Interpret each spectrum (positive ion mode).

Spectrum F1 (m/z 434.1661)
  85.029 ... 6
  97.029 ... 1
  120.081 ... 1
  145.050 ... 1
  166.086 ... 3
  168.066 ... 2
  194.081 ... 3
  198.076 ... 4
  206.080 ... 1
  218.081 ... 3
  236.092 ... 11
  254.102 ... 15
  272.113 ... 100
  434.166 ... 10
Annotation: Tentative composition C18H28NO11+. Elutes at 0.5 min.
Peak formulas, by exact mass: 434.166 C18H28NO11+ (precursor); 272.113 C12H18NO6+; 254.102 C12H16NO5+; 236.092 C12H14NO4+; 85.029 C4H5O2+

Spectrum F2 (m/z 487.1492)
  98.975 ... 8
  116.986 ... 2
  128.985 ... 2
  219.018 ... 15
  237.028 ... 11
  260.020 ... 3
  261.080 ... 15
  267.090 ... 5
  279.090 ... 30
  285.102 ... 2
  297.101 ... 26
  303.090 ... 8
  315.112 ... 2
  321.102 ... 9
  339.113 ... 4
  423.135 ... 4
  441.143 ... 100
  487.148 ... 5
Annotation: No confident match or formula. Elutes at 1.5 min.

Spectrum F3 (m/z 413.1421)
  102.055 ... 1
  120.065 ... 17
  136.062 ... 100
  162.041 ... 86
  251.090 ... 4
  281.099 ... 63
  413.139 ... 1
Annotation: Neutral formula C15H20N6O8 ([M+H]+); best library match N6-Threonylcarbamoyladenosine, SMILES C(NC(=O)Nc1ncnc2c1ncn2C1OC(CO)C(O)C1O)(C(=O)O)C(C)O. Compound class: Nucleosides, nucleotides, and analogues / Purine nucleosides. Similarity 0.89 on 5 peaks. Elutes at 1.7 min.
Peak formulas, by exact mass: 413.139 C15H21N6O8+ (precursor); 281.099 C10H13N6O4+; 162.041 C6H4N5O+; 136.062 C5H6N5+ protonated adenine; 120.065 C4H10NO3+; 102.055 C4H8NO2+

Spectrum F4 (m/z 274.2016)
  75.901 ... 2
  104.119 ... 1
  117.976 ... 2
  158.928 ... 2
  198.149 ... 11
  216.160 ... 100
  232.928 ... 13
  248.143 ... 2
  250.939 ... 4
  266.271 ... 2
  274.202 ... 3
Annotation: The ion is C14H28NO4+. Elutes at 2.1 min.
Peak formulas, by exact mass: 274.202 C14H28NO4+ (precursor); 216.160 C11H22NO3+ (C3H6O lost); 198.149 C11H20NO2+ (C3H8O2 lost)

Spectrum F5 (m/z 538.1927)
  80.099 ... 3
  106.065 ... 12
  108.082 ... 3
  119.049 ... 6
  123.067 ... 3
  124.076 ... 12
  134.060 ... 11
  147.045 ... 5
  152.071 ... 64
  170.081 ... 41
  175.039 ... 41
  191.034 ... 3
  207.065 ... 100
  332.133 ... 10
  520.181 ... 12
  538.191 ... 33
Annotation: The ion is C25H32NO12+. Elutes at 2.3 min.
Peak formulas, by exact mass: 538.191 C25H32NO12+ (precursor); 520.181 C25H30NO11+ (H2O lost); 332.133 C14H22NO8+; 207.065 C11H11O4+; 175.039 C10H7O3+; 170.081 C8H12NO3+; 152.071 C8H10NO2+; 147.045 C9H7O2+; 134.060 C8H8NO+; 124.076 C7H10NO+; 119.049 C8H7O+; 106.065 C7H8N+

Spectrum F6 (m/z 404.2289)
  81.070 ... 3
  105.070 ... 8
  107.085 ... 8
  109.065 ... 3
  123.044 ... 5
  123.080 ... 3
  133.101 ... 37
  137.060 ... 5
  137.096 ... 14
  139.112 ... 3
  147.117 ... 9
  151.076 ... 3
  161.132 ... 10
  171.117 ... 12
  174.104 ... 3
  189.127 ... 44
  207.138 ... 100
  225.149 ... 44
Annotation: Likely formula C19H30O8 ([M+NH4]+, ion C19H34NO8+). Elutes at 2.3 min.
Peak formulas, by exact mass: 225.149 C13H21O3+; 207.138 C13H19O2+; 189.127 C13H17O+; 171.117 C13H15+; 161.132 C12H17+; 147.117 C11H15+; 137.096 C9H13O+; 137.060 C8H9O2+; 133.101 C10H13+; 123.044 C7H7O2+; 107.085 C8H11+; 105.070 C8H9+

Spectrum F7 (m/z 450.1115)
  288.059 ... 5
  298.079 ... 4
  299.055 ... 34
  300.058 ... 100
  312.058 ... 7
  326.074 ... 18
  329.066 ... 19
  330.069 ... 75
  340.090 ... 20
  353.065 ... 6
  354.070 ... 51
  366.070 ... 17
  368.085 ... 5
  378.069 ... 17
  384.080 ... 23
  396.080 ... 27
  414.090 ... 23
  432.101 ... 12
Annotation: Best formula C21H13F2N7O3 as [M+H]+; not identified further. Elutes at 2.3 min.
Peak formulas, by exact mass: 432.101 C21H12F2N7O2+ (H2O lost); 414.090 C21H10F2N7O+ (2 H2O lost); 368.085 C19H12F2N3O3+ (C2H2N4 lost); 366.070 C19H10F2N3O3+ (C2H4N4 lost); 354.070 C18H10F2N3O3+ (C3H4N4 lost); 340.090 C18H12F2N3O2+; 312.058 C16H8F2N3O2+; 288.059 C14H8F2N3O2+

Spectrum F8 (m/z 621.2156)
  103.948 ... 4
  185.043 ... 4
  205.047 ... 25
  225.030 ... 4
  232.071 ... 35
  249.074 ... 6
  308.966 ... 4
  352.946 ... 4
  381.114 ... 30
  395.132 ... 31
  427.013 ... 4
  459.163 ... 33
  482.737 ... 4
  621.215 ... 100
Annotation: Likely formula C28H38O14 ([M+Na]+, ion C28H38NaO14+). Likely class: Lignan glycosides. Elutes at 2.3 min.
Ranked candidates for C28H38O14 [M+Na]+: 44% COc1cc(C=CCO)cc(OC)c1OC(CO)C(O)c1cc(OC)c(OC2OC(CO)C(O)C(O)C2O)c(OC)c1; 4% COc1cc(C(O)C(COC2OC(CO)C(O)C(O)C2O)Oc2c(OC)cc(CC=CO)cc2OC)cc(OC)c1O; 4% COc1cc(OC(CO)C(O)c2cc(OC)c(OC3OC(CO)C(O)C(O)C3O)c(OC)c2)c(OC)cc1C=CCO; 48% other
Peak formulas, by exact mass: 621.215 C28H38NaO14+ (precursor); 459.163 C22H28NaO9+; 249.074 C11H14NaO5+; 232.071 C11H13NaO4+•; 205.047 C9H10NaO4+; 185.043 C6H10NaO5+

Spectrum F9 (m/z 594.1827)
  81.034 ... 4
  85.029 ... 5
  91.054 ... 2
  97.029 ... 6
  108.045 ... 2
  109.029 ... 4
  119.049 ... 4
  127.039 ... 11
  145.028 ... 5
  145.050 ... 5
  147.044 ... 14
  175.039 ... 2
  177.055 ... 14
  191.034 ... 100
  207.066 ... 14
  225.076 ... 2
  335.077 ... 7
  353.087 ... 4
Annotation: Formula C27H28O14 ([M+NH4]+), rings plus double bonds: 14. No structure assigned. Elutes at 2.4 min.
Peak formulas, by exact mass: 353.087 C16H17O9+; 335.077 C16H15O8+; 207.066 C11H11O4+; 191.034 C10H7O4+; 177.055 C10H9O3+; 147.044 C9H7O2+; 145.050 C6H9O4+; 145.028 C9H5O2+; 127.039 C6H7O3+; 109.029 C6H5O2+; 97.029 C5H5O2+; 85.029 C4H5O2+; 81.034 C5H5O+

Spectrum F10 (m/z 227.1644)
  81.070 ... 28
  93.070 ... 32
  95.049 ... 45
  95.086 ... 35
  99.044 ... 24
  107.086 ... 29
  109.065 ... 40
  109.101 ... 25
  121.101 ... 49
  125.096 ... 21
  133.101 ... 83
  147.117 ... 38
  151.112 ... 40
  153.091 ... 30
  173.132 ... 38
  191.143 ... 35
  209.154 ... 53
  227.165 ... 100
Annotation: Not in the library, but it fragments like 7-methylidene-10-oxo-4-propan-2-ylundec-5-enoic acid (C=C(C=CC(CCC(=O)O)C(C)C)CCC(C)=O) offset by -26.0157 = -C2H2. Formula C13H22O3, [M+H]+. The scaffold is a hypothesis. Elutes at 2.4 min.
Peak formulas, by exact mass: 227.165 C13H23O3+ (precursor); 209.154 C13H21O2+ (H2O lost); 191.143 C13H19O+ (2 H2O lost); 173.132 C13H17+ (3 H2O lost); 153.091 C9H13O2+ (C4H10O lost); 151.112 C10H15O+ (C3H8O2 lost); 147.117 C11H15+ (C2H8O3 lost); 133.101 C10H13+ (C3H10O3 lost); 121.101 C9H13+; 109.101 C8H13+; 109.065 C7H9O+; 107.086 C8H11+; 99.044 C5H7O2+; 95.086 C7H11+; 95.049 C6H7O+; 93.070 C7H9+; 81.070 C6H9+

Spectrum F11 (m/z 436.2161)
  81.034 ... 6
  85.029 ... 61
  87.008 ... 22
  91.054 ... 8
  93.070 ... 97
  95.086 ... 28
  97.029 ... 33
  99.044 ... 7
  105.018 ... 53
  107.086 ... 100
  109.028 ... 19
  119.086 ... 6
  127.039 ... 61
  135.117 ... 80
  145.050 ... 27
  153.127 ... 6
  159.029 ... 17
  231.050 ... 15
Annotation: Likely formula C19H30O10 ([M+NH4]+, ion C19H34NO10+). Elutes at 2.5 min.
Ranked candidates for C19H30O10 [M+NH4]+: 11% CC(C)C1=CC(OC2OC(COC(=O)CC(=O)O)C(O)C(O)C2O)C(C)(O)CC1; 4% CC(C)C1=C(OC2OC(COC(=O)CC(=O)O)C(O)C(O)C2O)CC(C)(O)CC1; 85% other
Peak formulas, by exact mass: 231.050 C9H11O7+; 159.029 C6H7O5+; 153.127 C10H17O+; 145.050 C6H9O4+; 135.117 C10H15+; 127.039 C6H7O3+; 119.086 C9H11+; 109.028 C6H5O2+; 107.086 C8H11+; 105.018 C3H5O4+; 99.044 C5H7O2+; 97.029 C5H5O2+; 95.086 C7H11+; 93.070 C7H9+; 91.054 C7H7+; 87.008 C3H3O3+; 85.029 C4H5O2+; 81.034 C5H5O+

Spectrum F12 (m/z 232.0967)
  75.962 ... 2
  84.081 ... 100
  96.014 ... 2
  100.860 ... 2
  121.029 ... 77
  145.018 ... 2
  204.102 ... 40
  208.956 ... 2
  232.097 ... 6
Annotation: The ion is C13H14NO3+. Elutes at 2.6 min.
Ranked candidates for C13H15NO4 [M+H-H2O]+: 26% 1-[(2-hydroxybenzoyl)amino]cyclopentane-1-carboxylic acid, O=C(NC1(C(=O)O)CCCC1)c1ccccc1O; 74% other
Peak formulas, by exact mass: 232.097 C13H14NO3+ (precursor); 204.102 C12H14NO2+ (CO lost); 121.029 C7H5O2+; 84.081 C5H10N+

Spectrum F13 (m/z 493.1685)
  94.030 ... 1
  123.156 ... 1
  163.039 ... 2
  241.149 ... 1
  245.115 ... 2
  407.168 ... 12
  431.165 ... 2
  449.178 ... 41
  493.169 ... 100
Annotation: Likely formula C22H30O11 ([M+Na]+, ion C22H30NaO11+). Elutes at 2.6 min.
Peak formulas, by exact mass: 493.169 C22H30NaO11+ (precursor); 449.178 C21H30NaO9+ (CO2 lost); 407.168 C19H28NaO8+ (C3H2O3 lost); 245.115 C13H18NaO3+; 163.039 C9H7O3+

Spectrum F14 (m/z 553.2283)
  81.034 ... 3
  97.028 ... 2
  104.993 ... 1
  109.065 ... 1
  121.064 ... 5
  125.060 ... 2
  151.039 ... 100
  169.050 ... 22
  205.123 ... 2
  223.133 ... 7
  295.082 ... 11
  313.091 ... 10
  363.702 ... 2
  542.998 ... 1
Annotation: Likely formula C27H36O12 ([M+H]+, ion C27H37O12+). Likely class: Tannins. Elutes at 2.6 min.
Peak formulas, by exact mass: 313.091 C14H17O8+; 295.082 C14H15O7+; 223.133 C13H19O3+; 169.050 C8H9O4+; 151.039 C8H7O3+; 121.064 C8H9O+

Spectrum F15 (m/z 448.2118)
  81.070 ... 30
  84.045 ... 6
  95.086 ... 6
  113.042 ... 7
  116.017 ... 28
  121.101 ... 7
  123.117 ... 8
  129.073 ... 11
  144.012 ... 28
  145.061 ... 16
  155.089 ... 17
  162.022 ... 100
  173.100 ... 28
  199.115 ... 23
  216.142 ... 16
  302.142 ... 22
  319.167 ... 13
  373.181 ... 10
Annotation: Likely formula C19H33N3O7S ([M+H]+, ion C19H34N3O7S+). Likely class: Carboxylic acids and derivatives. Elutes at 2.7 min.
Ranked candidates for C19H33N3O7S [M+H]+: 43% CCCCCCC(CC=O)SCC(NC(=O)CCC(N)C(=O)O)C(=O)NCC(=O)O; 57% other
Peak formulas, by exact mass: 373.181 C17H29N2O5S+ (C2H5NO2 lost); 302.142 C14H24NO4S+; 216.142 C11H22NOS+; 199.115 C11H19OS+; 173.100 C9H17OS+; 162.022 C5H8NO3S+; 155.089 C9H15S+; 145.061 C5H9N2O3+; 144.012 C5H6NO2S+; 129.073 C7H13S+; 123.117 C9H15+; 121.101 C9H13+; 116.017 C4H6NOS+; 113.042 C6H9S+; 95.086 C7H11+; 84.045 C4H6NO+; 81.070 C6H9+

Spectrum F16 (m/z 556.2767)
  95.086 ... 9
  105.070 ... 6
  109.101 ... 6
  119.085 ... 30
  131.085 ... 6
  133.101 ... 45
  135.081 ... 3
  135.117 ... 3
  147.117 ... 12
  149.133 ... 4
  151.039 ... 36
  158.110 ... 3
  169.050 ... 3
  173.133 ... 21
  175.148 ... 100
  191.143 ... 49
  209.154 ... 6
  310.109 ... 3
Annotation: Likely formula C27H38O11 ([M+NH4]+, ion C27H42NO11+). Likely class: Tannins. Elutes at 2.8 min.
Peak formulas, by exact mass: 209.154 C13H21O2+; 191.143 C13H19O+; 175.148 C13H19+; 173.133 C13H17+; 151.039 C8H7O3+; 149.133 C11H17+; 147.117 C11H15+; 133.101 C10H13+; 131.085 C10H11+; 119.085 C9H11+; 109.101 C8H13+; 105.070 C8H9+; 95.086 C7H11+

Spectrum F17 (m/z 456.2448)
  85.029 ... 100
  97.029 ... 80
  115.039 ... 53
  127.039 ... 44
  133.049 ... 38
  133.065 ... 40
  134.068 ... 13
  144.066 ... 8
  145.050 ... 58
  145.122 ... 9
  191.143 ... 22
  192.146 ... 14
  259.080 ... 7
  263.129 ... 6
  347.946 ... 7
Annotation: Likely formula C19H34O11 ([M+NH4]+, ion C19H38NO11+). Elutes at 2.9 min.
Peak formulas, by exact mass: 191.143 C13H19O+; 145.122 C8H17O2+; 145.050 C6H9O4+; 133.065 C9H9O+; 133.049 C5H9O4+; 127.039 C6H7O3+; 115.039 C5H7O3+; 97.029 C5H5O2+; 85.029 C4H5O2+

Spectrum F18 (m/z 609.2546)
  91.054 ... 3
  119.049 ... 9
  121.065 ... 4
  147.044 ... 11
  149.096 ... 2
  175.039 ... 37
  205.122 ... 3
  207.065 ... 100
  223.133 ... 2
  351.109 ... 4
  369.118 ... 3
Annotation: The ion is C30H41O13+. Elutes at 2.9 min.
Peak formulas, by exact mass: 351.109 C17H19O8+; 207.065 C11H11O4+; 175.039 C10H7O3+; 147.044 C9H7O2+; 119.049 C8H7O+

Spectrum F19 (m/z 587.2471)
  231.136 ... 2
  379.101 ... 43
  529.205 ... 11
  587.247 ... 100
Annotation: Likely formula C29H40O11 ([M+Na]+, ion C29H40NaO11+). Elutes at 3.1 min.
Peak formulas, by exact mass: 587.247 C29H40NaO11+ (precursor); 529.205 C26H34NaO10+ (C3H6O lost); 379.101 C16H20NaO9+; 231.136 C13H20NaO2+

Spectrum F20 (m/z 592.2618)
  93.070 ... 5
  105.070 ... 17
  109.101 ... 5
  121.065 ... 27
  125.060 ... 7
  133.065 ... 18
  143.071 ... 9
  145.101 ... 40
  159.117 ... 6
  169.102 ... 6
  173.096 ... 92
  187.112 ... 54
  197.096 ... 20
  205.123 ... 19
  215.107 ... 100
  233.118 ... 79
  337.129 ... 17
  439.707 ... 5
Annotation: The ion is C26H42NO14+. Elutes at 3.2 min.
Peak formulas, by exact mass: 337.129 C17H21O7+; 233.118 C14H17O3+; 215.107 C14H15O2+; 205.123 C13H17O2+; 197.096 C14H13O+; 187.112 C13H15O+; 173.096 C12H13O+; 169.102 C13H13+; 159.117 C12H15+; 145.101 C11H13+; 143.071 C7H11O3+; 133.065 C9H9O+; 125.060 C7H9O2+; 121.065 C8H9O+; 109.101 C8H13+; 105.070 C8H9+; 93.070 C7H9+

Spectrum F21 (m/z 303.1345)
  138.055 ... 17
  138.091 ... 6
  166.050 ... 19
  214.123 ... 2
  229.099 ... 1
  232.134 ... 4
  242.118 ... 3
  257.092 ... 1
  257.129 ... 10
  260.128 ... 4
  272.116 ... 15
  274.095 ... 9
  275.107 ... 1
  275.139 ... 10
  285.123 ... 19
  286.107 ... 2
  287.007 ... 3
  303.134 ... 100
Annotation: Likely formula C16H18N2O4 ([M+H]+, ion C16H19N2O4+). Elutes at 3.2 min.
Peak formulas, by exact mass: 303.134 C16H19N2O4+ (precursor); 286.107 C16H16NO4+ (NH3 lost); 285.123 C16H17N2O3+ (H2O lost); 275.139 C15H19N2O3+ (CO lost); 274.095 C14H14N2O4+•; 272.116 C15H16N2O3+•; 260.128 C15H18NO3+ (HNCO lost); 257.129 C15H17N2O2+ (CH2O2 lost); 257.092 C14H13N2O3+ (C2H6O lost); 242.118 C15H16NO2+ (CH3NO2 lost); 232.134 C14H18NO2+ (C2HNO2 lost); 214.123 C14H16NO+ (C2H3NO3 lost); 166.050 C8H8NO3+; 138.091 C8H12NO+; 138.055 C7H8NO2+

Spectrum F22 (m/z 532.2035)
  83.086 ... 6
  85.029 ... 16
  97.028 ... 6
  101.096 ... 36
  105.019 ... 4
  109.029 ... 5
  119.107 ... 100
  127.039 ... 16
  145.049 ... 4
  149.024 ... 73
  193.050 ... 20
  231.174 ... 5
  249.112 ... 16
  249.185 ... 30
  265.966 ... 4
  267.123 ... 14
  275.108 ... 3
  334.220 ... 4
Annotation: Likely formula C23H30O13 ([M+NH4]+, ion C23H34NO13+). Elutes at 3.6 min.
Peak formulas, by exact mass: 267.123 C14H19O5+; 249.185 C16H25O2+; 249.112 C14H17O4+; 231.174 C16H23O+; 193.050 C10H9O4+; 149.024 C8H5O3+; 127.039 C6H7O3+; 119.107 C6H15O2+; 109.029 C6H5O2+; 105.019 C3H5O4+; 101.096 C6H13O+; 97.028 C5H5O2+; 85.029 C4H5O2+; 83.086 C6H11+

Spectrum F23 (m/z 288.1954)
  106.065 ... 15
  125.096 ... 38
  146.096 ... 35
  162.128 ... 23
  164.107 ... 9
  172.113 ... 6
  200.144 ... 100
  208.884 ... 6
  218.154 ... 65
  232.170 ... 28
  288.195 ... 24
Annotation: The ion is C18H26NO2+. Elutes at 4.9 min.
Peak formulas, by exact mass: 288.195 C18H26NO2+ (precursor); 232.170 C15H22NO+ (C3H4O lost); 218.154 C14H20NO+ (C4H6O lost); 200.144 C14H18N+ (C4H8O2 lost); 172.113 C12H14N+; 164.107 C10H14NO+; 162.128 C11H16N+; 146.096 C10H12N+; 125.096 C8H13O+; 106.065 C7H8N+

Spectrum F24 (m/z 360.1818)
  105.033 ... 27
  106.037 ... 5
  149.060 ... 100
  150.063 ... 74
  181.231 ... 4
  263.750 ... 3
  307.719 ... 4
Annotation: Unassigned. Elutes at 5.0 min.

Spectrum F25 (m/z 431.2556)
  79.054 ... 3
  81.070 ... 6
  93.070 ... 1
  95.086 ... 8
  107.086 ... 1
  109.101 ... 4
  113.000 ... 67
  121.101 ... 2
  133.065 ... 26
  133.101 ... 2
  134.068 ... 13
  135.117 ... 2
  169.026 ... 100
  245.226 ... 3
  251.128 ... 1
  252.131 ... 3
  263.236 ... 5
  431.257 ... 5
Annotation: The ion is C22H40O6P+. This ion alone may not settle the call. Elutes at 5.2 min.
Peak formulas, by exact mass: 431.257 C22H40O6P+ (precursor); 263.236 C18H31O+; 169.026 C4H10O5P+; 133.065 C9H9O+; 113.000 CH6O4P+; 95.086 C7H11+; 81.070 C6H9+

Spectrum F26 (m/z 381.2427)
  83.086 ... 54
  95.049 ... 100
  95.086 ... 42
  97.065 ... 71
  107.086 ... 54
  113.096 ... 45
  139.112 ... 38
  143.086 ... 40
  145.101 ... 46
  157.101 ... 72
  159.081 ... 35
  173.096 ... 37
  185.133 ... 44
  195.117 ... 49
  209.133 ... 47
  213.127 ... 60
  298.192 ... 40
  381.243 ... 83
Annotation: The ion is C25H33O3+. Elutes at 5.2 min.
Peak formulas, by exact mass: 381.243 C25H33O3+ (precursor); 298.192 C20H26O2+•; 213.127 C15H17O+; 209.133 C16H17+; 195.117 C15H15+; 185.133 C14H17+; 173.096 C12H13O+; 159.081 C11H11O+; 157.101 C12H13+; 145.101 C11H13+; 143.086 C11H11+; 139.112 C9H15O+; 113.096 C7H13O+; 107.086 C8H11+; 97.065 C6H9O+; 95.086 C7H11+; 95.049 C6H7O+; 83.086 C6H11+

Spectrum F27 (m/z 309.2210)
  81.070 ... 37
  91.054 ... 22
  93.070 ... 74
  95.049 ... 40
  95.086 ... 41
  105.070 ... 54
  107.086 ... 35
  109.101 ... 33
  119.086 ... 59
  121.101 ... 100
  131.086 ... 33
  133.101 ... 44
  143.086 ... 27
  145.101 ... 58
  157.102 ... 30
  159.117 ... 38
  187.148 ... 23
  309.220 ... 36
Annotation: The ion is C22H29O+. Elutes at 5.2 min.
Peak formulas, by exact mass: 309.220 C22H29O+ (precursor); 187.148 C14H19+; 159.117 C12H15+; 157.102 C12H13+; 145.101 C11H13+; 143.086 C11H11+; 133.101 C10H13+; 131.086 C10H11+; 121.101 C9H13+; 119.086 C9H11+; 109.101 C8H13+; 107.086 C8H11+; 105.070 C8H9+; 95.086 C7H11+; 95.049 C6H7O+; 93.070 C7H9+; 91.054 C7H7+; 81.070 C6H9+

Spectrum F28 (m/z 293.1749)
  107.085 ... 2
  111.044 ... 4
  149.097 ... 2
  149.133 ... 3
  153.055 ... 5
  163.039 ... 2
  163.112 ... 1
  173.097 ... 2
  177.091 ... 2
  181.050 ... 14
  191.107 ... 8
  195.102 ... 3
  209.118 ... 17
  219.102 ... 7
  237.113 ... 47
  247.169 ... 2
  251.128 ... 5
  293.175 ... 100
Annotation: The ion is C17H25O4+. Elutes at 5.3 min.
Peak formulas, by exact mass: 293.175 C17H25O4+ (precursor); 251.128 C14H19O4+ (C3H6 lost); 247.169 C16H23O2+ (CH2O2 lost); 237.113 C13H17O4+ (C4H8 lost); 219.102 C13H15O3+ (C4H10O lost); 209.118 C12H17O3+ (C5H8O lost); 195.102 C11H15O3+ (C6H10O lost); 191.107 C12H15O2+; 181.050 C9H9O4+; 177.091 C11H13O2+; 173.097 C12H13O+; 163.039 C9H7O3+; 153.055 C8H9O3+; 149.133 C11H17+; 111.044 C6H7O2+; 107.085 C8H11+

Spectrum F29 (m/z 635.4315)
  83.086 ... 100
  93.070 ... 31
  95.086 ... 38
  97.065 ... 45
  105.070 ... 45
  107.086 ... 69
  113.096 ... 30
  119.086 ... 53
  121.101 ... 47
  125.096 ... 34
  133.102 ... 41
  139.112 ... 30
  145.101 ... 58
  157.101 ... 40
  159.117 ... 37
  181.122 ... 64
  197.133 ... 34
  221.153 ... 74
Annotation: Tentative composition C40H59O6+. This ion alone may not settle the call. Elutes at 5.3 min.
Peak formulas, by exact mass: 221.153 C14H21O2+; 197.133 C15H17+; 181.122 C11H17O2+; 159.117 C12H15+; 157.101 C12H13+; 145.101 C11H13+; 139.112 C9H15O+; 133.102 C10H13+; 125.096 C8H13O+; 121.101 C9H13+; 119.086 C9H11+; 113.096 C7H13O+; 107.086 C8H11+; 105.070 C8H9+; 97.065 C6H9O+; 95.086 C7H11+; 93.070 C7H9+; 83.086 C6H11+

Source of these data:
Sample origin: Cucumis melo (melon)
MS platform: Q Exactive
Sample metadata: material: leaves; treatment: Bacillus subtilis 3610 alone; time: 5 days
Title: bacterized leaves
